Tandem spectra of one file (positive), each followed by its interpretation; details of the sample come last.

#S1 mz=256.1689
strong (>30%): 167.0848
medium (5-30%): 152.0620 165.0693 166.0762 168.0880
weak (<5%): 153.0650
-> Composition C17H22NO+; not identified further. Class: Benzene and substituted derivatives. (p = 1.00). RT 3.4 min.
Annotated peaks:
  167.0848 C13H11+ (C4H11NO lost)

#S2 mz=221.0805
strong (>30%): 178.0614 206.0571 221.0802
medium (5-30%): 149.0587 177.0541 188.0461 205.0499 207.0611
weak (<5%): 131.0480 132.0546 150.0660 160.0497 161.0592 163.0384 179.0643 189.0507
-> Tentative: Eugenitin (C12H12O4, [M+H]+), COc1cc2oc(C)cc(=O)c2c(O)c1C, or a close isomer. Class: Organoheterocyclic compounds > Benzopyrans. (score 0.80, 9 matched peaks). RT 4.4 min.
Annotated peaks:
  149.0587 C9H9O2+ (C3H4O2 lost)
  161.0592 C10H9O2+ (C2H4O2 lost)
  177.0541 C10H9O3+ (C2H4O lost)
  205.0499 C11H9O4+ (CH4 lost)
  221.0802 C12H13O4+ (precursor)

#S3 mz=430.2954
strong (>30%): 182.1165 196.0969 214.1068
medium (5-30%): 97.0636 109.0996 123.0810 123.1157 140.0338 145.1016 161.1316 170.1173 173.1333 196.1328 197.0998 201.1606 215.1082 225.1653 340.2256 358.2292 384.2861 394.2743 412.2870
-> Level 3: C26H39NO4 | [M+H]+ | CCC(C)c1c(O)c(C(=O)C2C3C(C)CC(C)CC3C=CC2C2(C)OC2C)c(O)n1C or isomer. RT 6.2 min.
Annotated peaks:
  97.0636 C6H9O+
  140.0338 C6H6NO3+
  145.1016 C11H13+
  161.1316 C12H17+
  170.1173 C9H16NO2+
  182.1165 C10H16NO2+
  196.0969 C10H14NO3+
  196.1328 C11H18NO2+
  214.1068 C10H16NO4+
  340.2256 C22H30NO2+ (C4H10O2 lost)
  384.2861 C25H38NO2+ (CH2O2 lost)
  394.2743 C26H36NO2+ (2 H2O lost)
  412.2870 C26H38NO3+ (H2O lost)

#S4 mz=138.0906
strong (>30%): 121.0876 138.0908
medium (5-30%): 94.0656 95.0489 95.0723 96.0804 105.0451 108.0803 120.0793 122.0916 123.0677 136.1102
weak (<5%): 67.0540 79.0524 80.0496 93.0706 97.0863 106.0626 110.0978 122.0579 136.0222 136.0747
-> Likely formula C8H11NO ([M+H]+, ion C8H12NO+). (p = 0.91). RT 9.1 min.
Annotated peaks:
  67.0540 C5H7+ (C3H5NO lost)
  80.0496 C5H6N+ (C3H6O lost)
  93.0706 C7H9+ (CH3NO lost)
  94.0656 C6H8N+ (C2H4O lost)
  95.0489 C6H7O+ (C2H5N lost)
  96.0804 C6H10N+ (C2H2O lost)
  108.0803 C7H10N+ (CH2O lost)
  120.0793 C8H10N+ (H2O lost)
  138.0908 C8H12NO+ (precursor)

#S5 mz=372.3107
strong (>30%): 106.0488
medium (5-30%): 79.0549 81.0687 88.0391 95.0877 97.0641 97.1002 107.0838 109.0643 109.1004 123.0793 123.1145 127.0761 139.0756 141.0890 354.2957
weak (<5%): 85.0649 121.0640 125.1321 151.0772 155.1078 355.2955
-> [M+H]+ of C21H41NO4. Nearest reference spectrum Ser-C18:0, CCCCCCCCCCCCCCCCCC(=O)NC(CO)C(=O)O; the fit is partial, so an isomer is as likely. Chain isomers are possible. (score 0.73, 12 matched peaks). RT 5.9 min.
Annotated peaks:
  81.0687 C6H9+
  88.0391 C3H6NO2+
  97.1002 C7H13+
  106.0488 C3H8NO3+
  109.1004 C8H13+

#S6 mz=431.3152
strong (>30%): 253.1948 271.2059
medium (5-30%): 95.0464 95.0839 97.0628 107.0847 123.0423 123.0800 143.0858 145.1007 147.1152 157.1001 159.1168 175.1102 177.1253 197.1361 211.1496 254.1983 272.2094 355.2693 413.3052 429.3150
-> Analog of diosgenin (CC1CCC2(OC1)OC1CC3C4CC=C5CC(O)CCC5(C)C4CCC3(C)C1C2C); mass difference +15.9949, +O. That gives C27H42O4 ([M+H]+). The link is tentative. RT 5.2 min.
Annotated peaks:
  107.0847 C8H11+
  143.0858 C11H11+
  145.1007 C11H13+
  147.1152 C11H15+
  157.1001 C12H13+
  159.1168 C12H15+
  175.1102 C12H15O+
  253.1948 C19H25+
  271.2059 C19H27O+

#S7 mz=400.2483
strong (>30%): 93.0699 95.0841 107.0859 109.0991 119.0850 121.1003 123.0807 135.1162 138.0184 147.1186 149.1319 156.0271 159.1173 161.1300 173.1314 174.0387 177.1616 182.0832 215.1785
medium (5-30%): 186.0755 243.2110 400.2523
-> Likely formula C24H33NO4 ([M+H]+, ion C24H34NO4+). (p = 0.94). RT 5.7 min.
Annotated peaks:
  93.0699 C7H9+
  95.0841 C7H11+
  107.0859 C8H11+
  119.0850 C9H11+
  121.1003 C9H13+
  135.1162 C10H15+
  138.0184 C6H4NO3+
  149.1319 C11H17+
  159.1173 C12H15+
  173.1314 C13H17+
  186.0755 C8H12NO4+
  215.1785 C16H23+
  243.2110 C18H27+
Structure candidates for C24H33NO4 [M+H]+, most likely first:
  Beauversetin, CC=CC=CC1C(C)=CC2CC(C)CCC2C1(C)C(O)=C1C(=O)NC(CO)C1=O: 0.20
  Altersetin, CC=CC=CC1C=CC2CC(C)CCC2C1(C)C(=O)C1=C(O)C(C(C)O)NC1=O: 0.09
  none of these: 0.71

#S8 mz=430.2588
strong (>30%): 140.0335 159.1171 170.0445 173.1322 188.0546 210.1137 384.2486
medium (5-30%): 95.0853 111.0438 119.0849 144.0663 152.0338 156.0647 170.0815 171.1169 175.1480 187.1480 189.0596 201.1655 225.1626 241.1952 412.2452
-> Likely formula C25H35NO5 ([M+H]+, ion C25H36NO5+). (p = 0.95). RT 4.3 min.
Annotated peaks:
  95.0853 C7H11+
  111.0438 C6H7O2+
  119.0849 C9H11+
  140.0335 C6H6NO3+
  144.0663 C6H10NO3+
  152.0338 C7H6NO3+
  156.0647 C7H10NO3+
  159.1171 C12H15+
  170.0445 C7H8NO4+
  170.0815 C8H12NO3+
  171.1169 C13H15+
  173.1322 C13H17+
  175.1480 C13H19+
  187.1480 C14H19+
  188.0546 C7H10NO5+
  210.1137 C11H16NO3+
  225.1626 C17H21+
  241.1952 C18H25+
  412.2452 C25H34NO4+ (H2O lost)
Structure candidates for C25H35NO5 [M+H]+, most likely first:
  CC1=CC2CC(C)CCC2C2(C)C(=C3C(=O)C(CO)N(C)C3=O)OC(C=CC(C)O)C12: 0.14
  none of these: 0.86

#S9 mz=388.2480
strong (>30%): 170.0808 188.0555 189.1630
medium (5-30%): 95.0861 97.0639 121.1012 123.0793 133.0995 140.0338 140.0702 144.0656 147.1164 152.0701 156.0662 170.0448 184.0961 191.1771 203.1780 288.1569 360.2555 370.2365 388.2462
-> Likely formula C23H33NO4 ([M+H]+, ion C23H34NO4+). (p = 0.97). RT 5.7 min.
Annotated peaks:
  95.0861 C7H11+
  97.0639 C6H9O+
  121.1012 C9H13+
  133.0995 C10H13+
  140.0338 C6H6NO3+
  140.0702 C7H10NO2+
  144.0656 C6H10NO3+
  147.1164 C11H15+
  152.0701 C8H10NO2+
  156.0662 C7H10NO3+
  170.0448 C7H8NO4+
  170.0808 C8H12NO3+
  184.0961 C9H14NO3+
  189.1630 C14H21+
  203.1780 C15H23+
  288.1569 C17H22NO3+
  360.2555 C22H34NO3+ (CO lost)
  370.2365 C23H32NO3+ (H2O lost)
  388.2462 C23H34NO4+ (precursor)
Structure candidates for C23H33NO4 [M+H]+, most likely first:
  CC=CC1C(C)=CC2CCC(C)CC2C1(C)C(=O)c1c(O)c(CO)n(C)c1O: 0.31
  CJ-21, CC=CC1C(C)=CC2CC(C)CCC2C1(C)C(O)=C1C(=O)C(CO)N(C)C1=O: 0.20
  none of these: 0.49

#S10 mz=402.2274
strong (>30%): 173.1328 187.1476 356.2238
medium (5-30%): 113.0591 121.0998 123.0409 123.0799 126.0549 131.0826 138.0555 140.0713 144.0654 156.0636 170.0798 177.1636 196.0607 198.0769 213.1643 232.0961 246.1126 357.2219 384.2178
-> Likely formula C23H31NO5 ([M+H]+, ion C23H32NO5+). (p = 0.92). RT 4.8 min.
Annotated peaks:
  113.0591 C6H9O2+
  121.0998 C9H13+
  126.0549 C6H8NO2+
  138.0555 C7H8NO2+
  140.0713 C7H10NO2+
  144.0654 C6H10NO3+
  170.0798 C8H12NO3+
  173.1328 C13H17+
  177.1636 C13H21+
  187.1476 C14H19+
  196.0607 C9H10NO4+
  198.0769 C9H12NO4+
  213.1643 C16H21+
  232.0961 C13H14NO3+
  246.1126 C14H16NO3+
  356.2238 C22H30NO3+ (CH2O2 lost)
  384.2178 C23H30NO4+ (H2O lost)

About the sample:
MS platform: impact HD
Method: LC-MS/MS, Bruker impact HD
Run type: blank
Study: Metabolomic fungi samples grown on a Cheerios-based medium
